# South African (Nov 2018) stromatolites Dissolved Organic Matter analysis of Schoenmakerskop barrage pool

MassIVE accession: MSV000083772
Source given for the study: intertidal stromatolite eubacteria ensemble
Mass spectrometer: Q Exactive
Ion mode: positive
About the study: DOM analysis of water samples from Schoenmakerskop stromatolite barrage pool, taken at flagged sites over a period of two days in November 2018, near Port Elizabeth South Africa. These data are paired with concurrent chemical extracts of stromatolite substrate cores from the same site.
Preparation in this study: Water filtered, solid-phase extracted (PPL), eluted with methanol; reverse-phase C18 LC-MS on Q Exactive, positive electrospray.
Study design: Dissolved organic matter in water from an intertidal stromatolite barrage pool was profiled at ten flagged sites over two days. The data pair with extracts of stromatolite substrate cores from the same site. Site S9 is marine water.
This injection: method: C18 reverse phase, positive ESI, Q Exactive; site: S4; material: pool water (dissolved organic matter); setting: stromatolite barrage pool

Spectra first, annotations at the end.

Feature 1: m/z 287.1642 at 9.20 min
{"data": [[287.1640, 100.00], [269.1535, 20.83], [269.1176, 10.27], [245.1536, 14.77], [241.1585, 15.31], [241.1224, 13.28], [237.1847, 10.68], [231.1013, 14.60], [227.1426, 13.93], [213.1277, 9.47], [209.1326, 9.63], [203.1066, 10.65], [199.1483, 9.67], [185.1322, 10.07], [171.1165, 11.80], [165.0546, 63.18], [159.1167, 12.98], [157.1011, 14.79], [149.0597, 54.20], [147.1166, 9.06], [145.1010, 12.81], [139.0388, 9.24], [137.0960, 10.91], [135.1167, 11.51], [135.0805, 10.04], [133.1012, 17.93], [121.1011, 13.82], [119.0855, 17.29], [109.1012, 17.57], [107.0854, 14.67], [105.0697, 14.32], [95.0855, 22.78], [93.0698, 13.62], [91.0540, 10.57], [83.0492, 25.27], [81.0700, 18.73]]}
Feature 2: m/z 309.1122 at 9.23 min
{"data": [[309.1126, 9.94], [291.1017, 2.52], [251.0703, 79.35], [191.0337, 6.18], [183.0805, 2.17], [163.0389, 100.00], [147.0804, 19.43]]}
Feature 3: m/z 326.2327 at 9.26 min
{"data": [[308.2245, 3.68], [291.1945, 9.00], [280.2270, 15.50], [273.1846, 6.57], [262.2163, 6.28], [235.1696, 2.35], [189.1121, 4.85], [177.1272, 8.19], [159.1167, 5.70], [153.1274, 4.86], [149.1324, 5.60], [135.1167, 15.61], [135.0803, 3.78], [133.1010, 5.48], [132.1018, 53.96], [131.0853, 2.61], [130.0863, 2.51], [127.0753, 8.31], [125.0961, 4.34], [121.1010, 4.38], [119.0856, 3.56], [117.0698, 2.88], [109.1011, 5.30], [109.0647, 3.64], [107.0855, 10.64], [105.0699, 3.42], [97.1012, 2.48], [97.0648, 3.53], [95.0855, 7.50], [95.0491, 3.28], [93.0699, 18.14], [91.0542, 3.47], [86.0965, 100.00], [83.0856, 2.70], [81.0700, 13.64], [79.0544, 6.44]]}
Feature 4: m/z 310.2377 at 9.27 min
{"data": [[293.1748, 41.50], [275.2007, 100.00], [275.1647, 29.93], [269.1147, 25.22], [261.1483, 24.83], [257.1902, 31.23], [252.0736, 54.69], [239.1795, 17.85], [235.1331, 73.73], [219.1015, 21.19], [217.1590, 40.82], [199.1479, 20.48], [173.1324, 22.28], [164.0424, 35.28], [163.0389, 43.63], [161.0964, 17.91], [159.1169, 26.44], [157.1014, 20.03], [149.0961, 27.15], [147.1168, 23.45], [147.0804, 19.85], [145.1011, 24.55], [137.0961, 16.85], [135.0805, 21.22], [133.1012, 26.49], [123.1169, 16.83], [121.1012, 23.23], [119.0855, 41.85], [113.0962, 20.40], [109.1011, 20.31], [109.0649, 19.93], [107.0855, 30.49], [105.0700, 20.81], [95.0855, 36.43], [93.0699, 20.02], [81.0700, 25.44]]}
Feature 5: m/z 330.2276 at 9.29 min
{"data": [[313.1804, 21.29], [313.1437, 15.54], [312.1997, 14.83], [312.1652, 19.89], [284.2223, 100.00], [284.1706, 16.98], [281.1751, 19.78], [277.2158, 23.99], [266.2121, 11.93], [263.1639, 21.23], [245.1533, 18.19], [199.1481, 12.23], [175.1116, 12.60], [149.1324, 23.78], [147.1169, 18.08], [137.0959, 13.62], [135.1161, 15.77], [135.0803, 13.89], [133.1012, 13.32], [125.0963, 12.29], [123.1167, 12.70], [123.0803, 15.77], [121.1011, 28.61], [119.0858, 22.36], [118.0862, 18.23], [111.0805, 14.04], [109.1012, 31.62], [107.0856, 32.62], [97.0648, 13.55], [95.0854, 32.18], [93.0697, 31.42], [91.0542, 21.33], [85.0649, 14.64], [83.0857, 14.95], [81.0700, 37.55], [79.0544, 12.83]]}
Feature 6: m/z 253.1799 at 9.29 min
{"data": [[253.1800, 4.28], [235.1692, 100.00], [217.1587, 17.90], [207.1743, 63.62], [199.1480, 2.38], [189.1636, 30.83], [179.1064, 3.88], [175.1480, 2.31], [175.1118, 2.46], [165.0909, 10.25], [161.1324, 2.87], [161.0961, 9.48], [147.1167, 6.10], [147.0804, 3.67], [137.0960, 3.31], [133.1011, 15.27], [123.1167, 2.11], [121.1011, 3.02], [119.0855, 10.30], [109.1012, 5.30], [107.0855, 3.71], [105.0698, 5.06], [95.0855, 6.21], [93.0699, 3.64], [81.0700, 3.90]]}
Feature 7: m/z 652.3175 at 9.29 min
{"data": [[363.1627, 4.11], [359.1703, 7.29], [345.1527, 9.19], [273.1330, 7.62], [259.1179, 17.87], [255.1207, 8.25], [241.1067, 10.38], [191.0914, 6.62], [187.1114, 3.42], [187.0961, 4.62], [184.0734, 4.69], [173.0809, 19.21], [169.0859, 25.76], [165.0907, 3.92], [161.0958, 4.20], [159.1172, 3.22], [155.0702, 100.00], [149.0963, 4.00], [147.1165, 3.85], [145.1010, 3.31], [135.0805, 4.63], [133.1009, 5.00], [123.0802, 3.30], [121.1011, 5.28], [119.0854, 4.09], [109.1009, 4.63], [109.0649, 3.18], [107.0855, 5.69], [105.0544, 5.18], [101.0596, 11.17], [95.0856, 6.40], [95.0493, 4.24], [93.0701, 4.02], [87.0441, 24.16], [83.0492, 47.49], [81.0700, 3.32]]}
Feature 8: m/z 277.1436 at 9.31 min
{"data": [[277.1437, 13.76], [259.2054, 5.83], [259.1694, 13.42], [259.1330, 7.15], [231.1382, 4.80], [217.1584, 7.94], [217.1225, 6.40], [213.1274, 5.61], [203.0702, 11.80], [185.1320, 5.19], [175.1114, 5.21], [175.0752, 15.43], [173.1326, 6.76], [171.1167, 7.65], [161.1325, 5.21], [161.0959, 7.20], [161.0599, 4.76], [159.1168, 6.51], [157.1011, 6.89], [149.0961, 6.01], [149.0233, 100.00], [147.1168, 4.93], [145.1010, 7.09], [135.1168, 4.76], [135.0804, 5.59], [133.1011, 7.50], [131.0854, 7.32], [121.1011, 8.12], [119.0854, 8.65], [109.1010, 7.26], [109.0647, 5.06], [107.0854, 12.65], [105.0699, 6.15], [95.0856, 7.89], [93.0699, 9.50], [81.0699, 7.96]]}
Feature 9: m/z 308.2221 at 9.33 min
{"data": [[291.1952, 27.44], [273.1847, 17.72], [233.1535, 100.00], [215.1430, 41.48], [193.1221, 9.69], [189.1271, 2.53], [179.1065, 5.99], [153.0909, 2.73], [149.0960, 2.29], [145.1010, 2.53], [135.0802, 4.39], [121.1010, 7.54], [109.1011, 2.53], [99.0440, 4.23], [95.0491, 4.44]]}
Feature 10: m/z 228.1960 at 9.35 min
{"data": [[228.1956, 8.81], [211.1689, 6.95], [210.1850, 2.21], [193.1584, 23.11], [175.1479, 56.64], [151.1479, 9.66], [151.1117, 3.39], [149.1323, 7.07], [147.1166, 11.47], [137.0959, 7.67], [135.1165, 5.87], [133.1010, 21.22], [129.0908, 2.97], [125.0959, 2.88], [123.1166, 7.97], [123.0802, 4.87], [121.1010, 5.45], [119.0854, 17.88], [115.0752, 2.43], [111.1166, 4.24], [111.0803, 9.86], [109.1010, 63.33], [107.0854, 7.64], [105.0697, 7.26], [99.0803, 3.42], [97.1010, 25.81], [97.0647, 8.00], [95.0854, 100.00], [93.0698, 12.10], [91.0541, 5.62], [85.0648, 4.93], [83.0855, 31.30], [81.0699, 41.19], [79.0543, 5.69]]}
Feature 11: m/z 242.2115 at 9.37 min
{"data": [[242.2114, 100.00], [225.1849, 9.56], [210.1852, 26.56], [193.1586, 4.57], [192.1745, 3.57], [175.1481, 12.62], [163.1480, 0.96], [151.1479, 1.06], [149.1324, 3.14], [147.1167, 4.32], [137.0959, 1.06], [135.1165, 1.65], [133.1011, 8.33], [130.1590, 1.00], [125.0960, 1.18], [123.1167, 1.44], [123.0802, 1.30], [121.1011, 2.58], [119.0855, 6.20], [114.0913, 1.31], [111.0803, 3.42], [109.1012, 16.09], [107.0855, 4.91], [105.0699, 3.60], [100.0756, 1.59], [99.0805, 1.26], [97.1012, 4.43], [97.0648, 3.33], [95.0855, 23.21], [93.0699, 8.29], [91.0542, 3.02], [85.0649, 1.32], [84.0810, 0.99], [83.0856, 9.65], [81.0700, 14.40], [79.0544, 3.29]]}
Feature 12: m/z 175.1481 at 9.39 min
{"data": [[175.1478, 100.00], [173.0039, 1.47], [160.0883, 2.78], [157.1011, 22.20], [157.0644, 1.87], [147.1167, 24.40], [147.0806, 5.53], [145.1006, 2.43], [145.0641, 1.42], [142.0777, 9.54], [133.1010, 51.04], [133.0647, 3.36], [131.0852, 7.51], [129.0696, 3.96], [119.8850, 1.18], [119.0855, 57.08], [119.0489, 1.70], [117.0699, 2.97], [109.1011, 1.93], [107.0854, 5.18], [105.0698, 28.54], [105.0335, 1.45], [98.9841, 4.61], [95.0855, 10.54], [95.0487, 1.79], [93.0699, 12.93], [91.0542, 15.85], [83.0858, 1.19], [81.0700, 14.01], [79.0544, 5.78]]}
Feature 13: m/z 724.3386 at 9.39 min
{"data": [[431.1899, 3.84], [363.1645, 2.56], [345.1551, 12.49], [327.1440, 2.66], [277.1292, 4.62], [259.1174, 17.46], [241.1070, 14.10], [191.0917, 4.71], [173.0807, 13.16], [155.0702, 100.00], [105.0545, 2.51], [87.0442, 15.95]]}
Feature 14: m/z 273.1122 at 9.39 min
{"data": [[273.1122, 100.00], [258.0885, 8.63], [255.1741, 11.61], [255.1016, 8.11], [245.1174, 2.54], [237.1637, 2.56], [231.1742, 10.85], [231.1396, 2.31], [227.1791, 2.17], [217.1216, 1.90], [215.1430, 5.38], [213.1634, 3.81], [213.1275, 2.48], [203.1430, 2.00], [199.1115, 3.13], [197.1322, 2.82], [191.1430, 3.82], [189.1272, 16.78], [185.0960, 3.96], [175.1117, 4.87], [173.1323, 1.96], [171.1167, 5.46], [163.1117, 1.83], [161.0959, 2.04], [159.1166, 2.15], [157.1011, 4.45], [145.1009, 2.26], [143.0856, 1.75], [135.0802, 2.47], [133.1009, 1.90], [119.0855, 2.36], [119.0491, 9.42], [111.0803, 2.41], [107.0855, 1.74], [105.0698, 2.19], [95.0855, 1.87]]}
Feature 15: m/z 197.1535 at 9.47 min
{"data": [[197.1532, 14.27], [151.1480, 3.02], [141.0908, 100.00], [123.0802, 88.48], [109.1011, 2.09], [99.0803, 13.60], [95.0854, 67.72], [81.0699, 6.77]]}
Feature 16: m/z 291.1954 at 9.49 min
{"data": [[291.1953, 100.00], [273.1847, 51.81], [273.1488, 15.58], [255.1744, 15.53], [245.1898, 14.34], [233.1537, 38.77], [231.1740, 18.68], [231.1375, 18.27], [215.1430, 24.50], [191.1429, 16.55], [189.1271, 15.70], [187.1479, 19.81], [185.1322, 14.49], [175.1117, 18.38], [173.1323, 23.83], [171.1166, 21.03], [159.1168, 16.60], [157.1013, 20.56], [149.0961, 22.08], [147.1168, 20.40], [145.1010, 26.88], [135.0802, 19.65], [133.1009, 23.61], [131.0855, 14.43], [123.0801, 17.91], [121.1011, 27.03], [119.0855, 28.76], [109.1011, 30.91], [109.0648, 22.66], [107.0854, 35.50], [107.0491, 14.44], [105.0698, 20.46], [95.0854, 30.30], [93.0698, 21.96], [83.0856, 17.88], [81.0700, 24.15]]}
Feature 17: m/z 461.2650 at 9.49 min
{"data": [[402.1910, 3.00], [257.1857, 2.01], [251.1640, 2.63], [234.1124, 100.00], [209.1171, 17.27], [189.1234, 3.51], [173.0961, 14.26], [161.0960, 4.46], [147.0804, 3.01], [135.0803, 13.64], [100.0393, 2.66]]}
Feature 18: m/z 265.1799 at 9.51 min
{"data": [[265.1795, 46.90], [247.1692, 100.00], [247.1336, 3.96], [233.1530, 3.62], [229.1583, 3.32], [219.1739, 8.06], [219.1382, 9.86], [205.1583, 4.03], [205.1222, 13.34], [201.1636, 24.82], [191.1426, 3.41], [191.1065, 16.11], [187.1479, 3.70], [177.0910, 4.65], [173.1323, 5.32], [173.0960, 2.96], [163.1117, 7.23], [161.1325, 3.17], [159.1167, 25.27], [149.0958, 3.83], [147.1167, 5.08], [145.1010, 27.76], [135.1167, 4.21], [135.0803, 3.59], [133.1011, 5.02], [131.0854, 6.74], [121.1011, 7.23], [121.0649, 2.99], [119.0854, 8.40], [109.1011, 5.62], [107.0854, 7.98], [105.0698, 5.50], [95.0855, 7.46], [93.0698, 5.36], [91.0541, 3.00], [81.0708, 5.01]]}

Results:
1 (287.1642): Composition C18H23O3+; not identified further.
Assigned peaks: 81.0700 = C6H9+ | 83.0492 = C5H7O+ | 91.0540 = C7H7+ | 93.0698 = C7H9+ | 95.0855 = C7H11+ | 105.0697 = C8H9+ | 107.0854 = C8H11+ | 109.1012 = C8H13+ | 119.0855 = C9H11+ | 133.1012 = C10H13+ | 135.0805 = C9H11O+ | 135.1167 = C10H15+ | 137.0960 = C9H13O+ | 139.0388 = C7H7O3+ | 145.1010 = C11H13+ | 147.1166 = C11H15+ | 149.0597 = C9H9O2+ | 157.1011 = C12H13+ | 159.1167 = C12H15+ | 165.0546 = C9H9O3+ | 171.1165 = C13H15+ | 185.1322 = C14H17+ | 199.1483 = C15H19+ (loss of C3H4O3) | 203.1066 = C13H15O2+ (loss of C5H8O) | 209.1326 = C16H17+ (loss of C2H6O3) | 213.1277 = C15H17O+ (loss of C3H6O2) | 227.1426 = C16H19O+ (loss of C2H4O2) | 231.1013 = C14H15O3+ (loss of C4H8) | 241.1224 = C16H17O2+ (loss of C2H6O) | 241.1585 = C17H21O+ (loss of CH2O2) | 245.1536 = C16H21O2+ (loss of C2H2O) | 269.1535 = C18H21O2+ (loss of H2O) | 287.1640 = C18H23O3+ (precursor)
2 (309.1122): C19H17O4+; most likely C19H16O4 as [M+H]+. No structure assigned. Class: Coumarins and derivatives.
Assigned peaks: 147.0804 = C10H11O+ | 163.0389 = C9H7O3+ | 191.0337 = C10H7O4+ | 251.0703 = C16H11O3+ (loss of C3H6O) | 309.1126 = C19H17O4+ (precursor)
3 (326.2327): Composition C18H32NO4+; not identified further. Class: Carboxylic acids and derivatives.
Assigned peaks: 79.0544 = C6H7+ | 81.0700 = C6H9+ | 86.0965 = C5H12N+ | 93.0699 = C7H9+ | 95.0855 = C7H11+ | 107.0855 = C8H11+ | 109.1011 = C8H13+ | 125.0961 = C8H13O+ | 127.0753 = C7H11O2+ | 132.1018 = C6H14NO2+ | 133.1010 = C10H13+ | 135.1167 = C10H15+ | 149.1324 = C11H17+ | 153.1274 = C10H17O+ | 159.1167 = C12H15+ | 177.1272 = C12H17O+ | 189.1121 = C9H17O4+ | 262.2163 = C17H28NO+ (loss of CH2O2 + H2O) | 273.1846 = C18H25O2+ (loss of 2 H2O + NH3) | 280.2270 = C17H30NO2+ (loss of CH2O2) | 291.1945 = C18H27O3+ (loss of H2O + NH3)
4 (310.2377): C18H32NO3+; most likely C18H28O3 as [M+NH4]+. No structure assigned.
Assigned peaks: 81.0700 = C6H9+ | 93.0699 = C7H9+ | 95.0855 = C7H11+ | 105.0700 = C8H9+ | 107.0855 = C8H11+ | 109.0649 = C7H9O+ | 109.1011 = C8H13+ | 113.0962 = C7H13O+ | 119.0855 = C9H11+ | 123.1169 = C9H15+ | 133.1012 = C10H13+ | 135.0805 = C9H11O+ | 137.0961 = C9H13O+ | 145.1011 = C11H13+ | 147.0804 = C10H11O+ | 147.1168 = C11H15+ | 149.0961 = C10H13O+ | 157.1014 = C12H13+ | 159.1169 = C12H15+ | 161.0964 = C11H13O+ | 199.1479 = C15H19+ | 217.1590 = C15H21O+ (loss of C3H11NO2) | 239.1795 = C18H23+ (loss of H9NO3) | 257.1902 = C18H25O+ (loss of 2 H2O + NH3) | 275.2007 = C18H27O2+ (loss of H2O + NH3)
5 (330.2276): Composition C17H32NO5+; not identified further.
Assigned peaks: 79.0544 = C6H7+ | 81.0700 = C6H9+ | 83.0857 = C6H11+ | 85.0649 = C5H9O+ | 91.0542 = C7H7+ | 93.0697 = C7H9+ | 95.0854 = C7H11+ | 97.0648 = C6H9O+ | 107.0856 = C8H11+ | 109.1012 = C8H13+ | 111.0805 = C7H11O+ | 119.0858 = C9H11+ | 123.0803 = C8H11O+ | 123.1167 = C9H15+ | 125.0963 = C8H13O+ | 133.1012 = C10H13+ | 135.0803 = C9H11O+ | 135.1161 = C10H15+ | 137.0959 = C9H13O+ | 147.1169 = C11H15+ | 149.1324 = C11H17+ | 175.1116 = C12H15O+ | 199.1481 = C15H19+ | 245.1533 = C16H21O2+ (loss of CH11NO3) | 263.1639 = C16H23O3+ (loss of CH9NO2) | 266.2121 = C16H28NO2+ (loss of CH2O2 + H2O) | 281.1751 = C16H25O4+ (loss of CH7NO) | 284.2223 = C16H30NO3+ (loss of CH2O2)
6 (253.1799): C15H25O3+; most likely C15H24O3 as [M+H]+. No structure assigned.
Assigned peaks: 95.0855 = C7H11+ | 105.0698 = C8H9+ | 109.1012 = C8H13+ | 119.0855 = C9H11+ | 133.1011 = C10H13+ | 147.1167 = C11H15+ | 165.0909 = C10H13O2+ (loss of C5H12O) | 189.1636 = C14H21+ (loss of CH2O2 + H2O) | 207.1743 = C14H23O+ (loss of CH2O2) | 217.1587 = C15H21O+ (loss of 2 H2O) | 235.1692 = C15H23O2+ (loss of H2O) | 253.1800 = C15H25O3+ (precursor)
7 (652.3175): C29H50NO15+; most likely C29H46O15 as [M+NH4]+. No structure assigned. Class: Carboxylic acids and derivatives.
Assigned peaks: 83.0492 = C5H7O+ | 87.0441 = C4H7O2+ | 93.0701 = C7H9+ | 95.0493 = C6H7O+ | 95.0856 = C7H11+ | 101.0596 = C5H9O2+ | 105.0544 = C4H9O3+ | 107.0855 = C8H11+ | 109.1009 = C8H13+ | 119.0854 = C9H11+ | 133.1009 = C10H13+ | 135.0805 = C9H11O+ | 149.0963 = C10H13O+ | 155.0702 = C8H11O3+ | 161.0958 = C11H13O+ | 169.0859 = C9H13O3+ | 173.0809 = C8H13O4+ | 187.0961 = C9H15O4+ | 191.0914 = C8H15O5+ | 241.1067 = C12H17O5+ | 259.1179 = C12H19O6+ | 273.1330 = C13H21O6+ | 359.1703 = C17H27O8+
8 (277.1436): Composition C16H21O4+; not identified further.
Assigned peaks: 81.0699 = C6H9+ | 93.0699 = C7H9+ | 95.0856 = C7H11+ | 105.0699 = C8H9+ | 107.0854 = C8H11+ | 109.0647 = C7H9O+ | 109.1010 = C8H13+ | 119.0854 = C9H11+ | 131.0854 = C10H11+ | 133.1011 = C10H13+ | 135.0804 = C9H11O+ | 135.1168 = C10H15+ | 145.1010 = C11H13+ | 147.1168 = C11H15+ | 149.0233 = C8H5O3+ | 149.0961 = C10H13O+ | 157.1011 = C12H13+ | 159.1168 = C12H15+ | 161.0599 = C10H9O2+ | 161.0959 = C11H13O+ | 161.1325 = C12H17+ | 171.1167 = C13H15+ | 173.1326 = C13H17+ | 175.0752 = C11H11O2+ | 175.1114 = C12H15O+ | 185.1320 = C14H17+ (loss of C2H4O4) | 203.0702 = C12H11O3+ (loss of C4H10O) | 213.1274 = C15H17O+ (loss of CH2O2 + H2O) | 217.1225 = C14H17O2+ (loss of C2H4O2) | 231.1382 = C15H19O2+ (loss of CH2O2) | 259.1330 = C16H19O3+ (loss of H2O) | 277.1437 = C16H21O4+ (precursor)
9 (308.2221): Composition C18H30NO3+; not identified further.
Assigned peaks: 95.0491 = C6H7O+ | 99.0440 = C5H7O2+ | 135.0802 = C9H11O+ | 179.1065 = C11H15O2+ | 193.1221 = C12H17O2+ | 215.1430 = C15H19O+ (loss of C3H11NO2) | 233.1535 = C15H21O2+ (loss of C3H9NO) | 273.1847 = C18H25O2+ (loss of H2O + NH3) | 291.1952 = C18H27O3+ (loss of NH3)
10 (228.1960): Composition C13H26NO2+; not identified further. Class: Fatty Acyls.
Assigned peaks: 79.0543 = C6H7+ | 81.0699 = C6H9+ | 83.0855 = C6H11+ | 85.0648 = C5H9O+ | 91.0541 = C7H7+ | 93.0698 = C7H9+ | 95.0854 = C7H11+ | 97.0647 = C6H9O+ | 97.1010 = C7H13+ | 105.0697 = C8H9+ | 107.0854 = C8H11+ | 109.1010 = C8H13+ | 111.0803 = C7H11O+ | 111.1166 = C8H15+ | 119.0854 = C9H11+ | 123.0802 = C8H11O+ | 123.1166 = C9H15+ | 133.1010 = C10H13+ (loss of C3H13NO2) | 135.1165 = C10H15+ (loss of C3H11NO2) | 147.1166 = C11H15+ (loss of C2H11NO2) | 149.1323 = C11H17+ (loss of C2H9NO2) | 151.1479 = C11H19+ (loss of C2H7NO2) | 175.1479 = C13H19+ (loss of 2 H2O + NH3) | 193.1584 = C13H21O+ (loss of H2O + NH3) | 211.1689 = C13H23O2+ (loss of NH3) | 228.1956 = C13H26NO2+ (precursor)
11 (242.2115): Composition C14H28NO2+; not identified further.
Assigned peaks: 79.0544 = C6H7+ | 81.0700 = C6H9+ | 83.0856 = C6H11+ | 85.0649 = C5H9O+ | 91.0542 = C7H7+ | 93.0699 = C7H9+ | 95.0855 = C7H11+ | 97.0648 = C6H9O+ | 97.1012 = C7H13+ | 99.0805 = C6H11O+ | 100.0756 = C5H10NO+ | 105.0699 = C8H9+ | 107.0855 = C8H11+ | 109.1012 = C8H13+ | 111.0803 = C7H11O+ | 114.0913 = C6H12NO+ | 119.0855 = C9H11+ | 123.0802 = C8H11O+ | 123.1167 = C9H15+ | 125.0960 = C8H13O+ | 133.1011 = C10H13+ | 147.1167 = C11H15+ (loss of C3H13NO2) | 149.1324 = C11H17+ (loss of C3H11NO2) | 175.1481 = C13H19+ (loss of CH9NO2) | 192.1745 = C13H22N+ (loss of CH6O2) | 193.1586 = C13H21O+ (loss of CH7NO) | 210.1852 = C13H24NO+ (loss of CH4O) | 225.1849 = C14H25O2+ (loss of NH3) | 242.2114 = C14H28NO2+ (precursor)
12 (175.1481): Composition C13H19+; not identified further. May be an in-source fragment.
Assigned peaks: 79.0544 = C6H7+ (loss of C7H12) | 81.0700 = C6H9+ (loss of C7H10) | 91.0542 = C7H7+ (loss of C6H12) | 93.0699 = C7H9+ (loss of C6H10) | 95.0855 = C7H11+ (loss of C6H8) | 105.0698 = C8H9+ (loss of C5H10) | 107.0854 = C8H11+ (loss of C5H8) | 117.0699 = C9H9+ (loss of C4H10) | 119.0855 = C9H11+ (loss of C4H8) | 131.0852 = C10H11+ (loss of C3H8) | 133.1010 = C10H13+ (loss of C3H6) | 145.1006 = C11H13+ (loss of C2H6) | 147.1167 = C11H15+ (loss of C2H4) | 175.1478 = C13H19+ (precursor)
13 (724.3386): C32H54NO17+; most likely C32H50O17 as [M+NH4]+. No structure assigned.
Assigned peaks: 87.0442 = C4H7O2+ | 155.0702 = C8H11O3+ | 173.0807 = C8H13O4+ | 191.0917 = C8H15O5+ | 241.1070 = C12H17O5+ | 259.1174 = C12H19O6+ | 345.1551 = C16H25O8+
Structure candidates for C32H50O17 [M+NH4]+, most likely first: CC(O)CC(=O)OC(C)CC(=O)OC(C)CC(=O)OC(C)CC(=O)OC(C)CC(=O)OC(C)CC(=O)OC(C)CC(=O)OC(C)CC(=O)O (in silico), p=24% | not listed, p=76%
14 (273.1122): Composition C16H17O4+; not identified further.
Assigned peaks: 95.0855 = C7H11+ | 105.0698 = C8H9+ | 107.0855 = C8H11+ | 111.0803 = C7H11O+ | 119.0491 = C8H7O+ | 119.0855 = C9H11+ | 133.1009 = C10H13+ | 135.0802 = C9H11O+ | 143.0856 = C11H11+ | 145.1009 = C11H13+ | 157.1011 = C12H13+ | 159.1166 = C12H15+ | 161.0959 = C11H13O+ | 171.1167 = C13H15+ | 173.1323 = C13H17+ (loss of C3O4) | 175.1117 = C12H15O+ (loss of C4H2O3) | 185.0960 = C13H13O+ (loss of C3H4O3) | 189.1272 = C13H17O+ (loss of C3O3) | 199.1115 = C14H15O+ (loss of C2H2O3) | 217.1216 = C14H17O2+ (loss of C2O2) | 245.1174 = C15H17O3+ (loss of CO) | 255.1016 = C16H15O3+ (loss of H2O) | 258.0885 = C15H14O4+• | 273.1122 = C16H17O4+ (precursor)
15 (197.1535): Composition C12H21O2+; not identified further.
Assigned peaks: 81.0699 = C6H9+ | 95.0854 = C7H11+ | 99.0803 = C6H11O+ (loss of C6H10O) | 123.0802 = C8H11O+ (loss of C4H10O) | 141.0908 = C8H13O2+ (loss of C4H8) | 197.1532 = C12H21O2+ (precursor)
16 (291.1954): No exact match. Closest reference: Dihydroartemisinin, CC1CCC2C(C)C(O)OC3OC4(C)CCC1C32OO4 ([M+H-2H2O]+ 249.1485), shifted by +42.0470 (+C3H6). Ion formula C18H27O3+. The formula is firmer than the structure.
Assigned peaks: 81.0700 = C6H9+ | 93.0698 = C7H9+ | 95.0854 = C7H11+ | 105.0698 = C8H9+ | 107.0854 = C8H11+ | 109.0648 = C7H9O+ | 109.1011 = C8H13+ | 119.0855 = C9H11+ | 123.0801 = C8H11O+ | 131.0855 = C10H11+ | 133.1009 = C10H13+ | 135.0802 = C9H11O+ | 145.1010 = C11H13+ | 147.1168 = C11H15+ | 149.0961 = C10H13O+ | 157.1013 = C12H13+ | 159.1168 = C12H15+ | 171.1166 = C13H15+ | 173.1323 = C13H17+ | 175.1117 = C12H15O+ | 185.1322 = C14H17+ | 187.1479 = C14H19+ | 189.1271 = C13H17O+ | 191.1429 = C13H19O+ | 215.1430 = C15H19O+ (loss of C3H8O2) | 231.1375 = C15H19O2+ (loss of C3H8O) | 231.1740 = C16H23O+ (loss of C2H4O2) | 233.1537 = C15H21O2+ (loss of C3H6O) | 245.1898 = C17H25O+ (loss of CH2O2) | 255.1744 = C18H23O+ (loss of 2 H2O) | 273.1847 = C18H25O2+ (loss of H2O) | 291.1953 = C18H27O3+ (precursor)
17 (461.2650): C25H37N2O6+; most likely C25H33NO6 as [M+NH4]+. No structure assigned. Class: Benzene and substituted derivatives.
Assigned peaks: 135.0803 = C9H11O+ | 161.0960 = C11H13O+ | 173.0961 = C12H13O+ | 209.1171 = C12H17O3+ | 234.1124 = C13H16NO3+
Structure candidates for C25H33NO6 [M+NH4]+, most likely first: CC(C)OCC(O)COc1ccc(C(C)(C)c2ccc(OCC3CNC(=O)O3)cc2)cc1 (in silico), p=20% | not listed, p=80%
18 (265.1799): Composition C16H25O3+; not identified further.
Assigned peaks: 81.0708 = C6H9+ | 93.0698 = C7H9+ | 95.0855 = C7H11+ | 105.0698 = C8H9+ | 107.0854 = C8H11+ | 109.1011 = C8H13+ | 119.0854 = C9H11+ | 131.0854 = C10H11+ | 133.1011 = C10H13+ | 135.1167 = C10H15+ | 145.1010 = C11H13+ | 147.1167 = C11H15+ | 159.1167 = C12H15+ | 163.1117 = C11H15O+ | 173.1323 = C13H17+ (loss of C3H8O3) | 177.0910 = C11H13O2+ (loss of C5H12O) | 191.1065 = C12H15O2+ (loss of C4H10O) | 201.1636 = C15H21+ (loss of CH2O2 + H2O) | 205.1222 = C13H17O2+ (loss of C3H8O) | 205.1583 = C14H21O+ (loss of C2H4O2) | 219.1382 = C14H19O2+ (loss of C2H6O) | 219.1739 = C15H23O+ (loss of CH2O2) | 247.1692 = C16H23O2+ (loss of H2O) | 265.1795 = C16H25O3+ (precursor)
